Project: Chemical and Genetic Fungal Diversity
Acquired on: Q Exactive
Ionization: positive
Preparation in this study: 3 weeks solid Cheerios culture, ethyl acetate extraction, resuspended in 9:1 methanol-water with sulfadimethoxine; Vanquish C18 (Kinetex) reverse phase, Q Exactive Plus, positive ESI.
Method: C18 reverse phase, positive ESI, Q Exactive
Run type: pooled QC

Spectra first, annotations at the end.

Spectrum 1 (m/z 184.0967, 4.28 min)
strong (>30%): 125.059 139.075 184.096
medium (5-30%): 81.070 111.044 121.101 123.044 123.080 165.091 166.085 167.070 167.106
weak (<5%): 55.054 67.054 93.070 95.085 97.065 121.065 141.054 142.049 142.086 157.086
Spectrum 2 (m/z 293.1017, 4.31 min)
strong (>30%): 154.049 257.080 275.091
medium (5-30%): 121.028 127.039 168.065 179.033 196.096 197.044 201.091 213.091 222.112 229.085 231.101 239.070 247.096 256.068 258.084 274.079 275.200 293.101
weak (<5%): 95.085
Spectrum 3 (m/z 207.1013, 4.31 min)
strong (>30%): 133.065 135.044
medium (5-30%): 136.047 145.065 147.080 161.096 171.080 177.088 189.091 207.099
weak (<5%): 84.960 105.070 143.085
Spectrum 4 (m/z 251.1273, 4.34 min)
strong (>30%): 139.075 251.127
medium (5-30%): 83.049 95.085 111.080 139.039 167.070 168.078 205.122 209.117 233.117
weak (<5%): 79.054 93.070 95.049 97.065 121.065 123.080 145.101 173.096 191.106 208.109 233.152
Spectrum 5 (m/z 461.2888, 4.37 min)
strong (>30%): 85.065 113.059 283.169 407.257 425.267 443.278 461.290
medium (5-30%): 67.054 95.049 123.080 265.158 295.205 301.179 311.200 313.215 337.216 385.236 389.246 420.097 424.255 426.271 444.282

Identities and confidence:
1 (184.0967): Composition C9H14NO3+; not identified further.
Annotated peaks: 55.054: C4H7+ (loss of C5H7NO3) | 67.054: C5H7+ (loss of C4H7NO3) | 81.070: C6H9+ (loss of C3H5NO3) | 93.070: C7H9+ (loss of C2H5NO3) | 95.085: C7H11+ (loss of C2H3NO3) | 97.065: C6H9O+ (loss of C3H5NO2) | 111.044: C6H7O2+ (loss of C3H7NO) | 121.065: C8H9O+ (loss of CH5NO2) | 123.044: C7H7O2+ (loss of C2H7NO) | 123.080: C8H11O+ (loss of CH3NO2) | 125.059: C7H9O2+ (loss of C2H5NO) | 139.075: C8H11O2+ (loss of CH3NO) | 141.054: C7H9O3+ (loss of C2H5N) | 142.049: C6H8NO3+ (loss of C3H6) | 142.086: C7H12NO2+ (loss of C2H2O) | 157.086: C8H13O3+ (loss of HCN) | 166.085: C9H12NO2+ (loss of H2O) | 167.070: C9H11O3+ (loss of NH3) | 184.096: precursor
2 (293.1017): C15H17O6+; most likely C15H16O6 as [M+H]+. No structure assigned. Confidence 0.97.
Annotated peaks: 95.085: C7H11+ (loss of C8H6O6) | 121.028: C7H5O2+ (loss of C8H12O4) | 127.039: C6H7O3+ (loss of C9H10O3) | 179.033: C9H7O4+ (loss of C6H10O2) | 197.044: C9H9O5+ (loss of C6H8O) | 201.091: C13H13O2+ (loss of C2H4O4) | 213.091: C14H13O2+ (loss of CH4O4) | 229.085: C14H13O3+ (loss of CH2O2 + H2O) | 231.101: C14H15O3+ (loss of CH2O3) | 239.070: C15H11O3+ (loss of 3 H2O) | 247.096: C14H15O4+ (loss of CH2O2) | 257.080: C15H13O4+ (loss of 2 H2O) | 275.091: C15H15O5+ (loss of H2O) | 293.101: precursor
Ranked candidates for C15H16O6 [M+H]+: Altenuene, COc1cc(O)c2c(c1)C1=CC(O)C(O)CC1(C)OC2=O (0.28) | something else (0.72)
3 (207.1013): Composition C12H15O3+; not identified further. Confidence 1.00.
Annotated peaks: 133.065: C9H9O+ (loss of C3H6O2) | 135.044: C8H7O2+ (loss of C4H8O) | 143.085: C11H11+ (loss of CH2O2 + H2O) | 145.065: C10H9O+ (loss of C2H6O2) | 147.080: C10H11O+ (loss of C2H4O2) | 161.096: C11H13O+ (loss of CH2O2) | 171.080: C12H11O+ (loss of 2 H2O) | 189.091: C12H13O2+ (loss of H2O) | 207.099: precursor
4 (251.1273): C14H19O4+; most likely C14H18O4 as [M+H]+. No structure assigned.
Annotated peaks: 79.054: C6H7+ (loss of C8H12O4) | 83.049: C5H7O+ (loss of C9H12O3) | 93.070: C7H9+ (loss of C7H10O4) | 95.049: C6H7O+ (loss of C8H12O3) | 95.085: C7H11+ (loss of C7H8O4) | 97.065: C6H9O+ (loss of C8H10O3) | 111.080: C7H11O+ (loss of C7H8O3) | 121.065: C8H9O+ (loss of C6H10O3) | 123.080: C8H11O+ (loss of C6H8O3) | 139.039: C7H7O3+ (loss of C7H12O) | 139.075: C8H11O2+ (loss of C6H8O2) | 145.101: C11H13+ (loss of C3H6O4) | 167.070: C9H11O3+ (loss of C5H8O) | 168.078: C9H12O3+• | 173.096: C12H13O+ (loss of C2H6O3) | 191.106: C12H15O2+ (loss of C2H4O2) | 205.122: C13H17O2+ (loss of CH2O2) | 208.109: C12H16O3+• | 209.117: C12H17O3+ (loss of C2H2O) | 233.117: C14H17O3+ (loss of H2O) | 251.127: precursor
5 (461.2888): Composition C27H41O6+; not identified further.
Annotated peaks: 67.054: C5H7+ | 85.065: C5H9O+ | 95.049: C6H7O+ | 113.059: C6H9O2+ | 123.080: C8H11O+ | 283.169: C19H23O2+ (loss of C8H18O4) | 295.205: C21H27O+ (loss of C6H14O5) | 301.179: C19H25O3+ (loss of C8H16O3) | 311.200: C21H27O2+ (loss of C6H14O4) | 313.215: C21H29O2+ (loss of C6H12O4) | 385.236: C24H33O4+ (loss of C3H8O2) | 389.246: C27H33O2+ (loss of H8O4) | 407.257: C27H35O3+ (loss of 3 H2O) | 425.267: C27H37O4+ (loss of 2 H2O) | 443.278: C27H39O5+ (loss of H2O) | 461.290: precursor
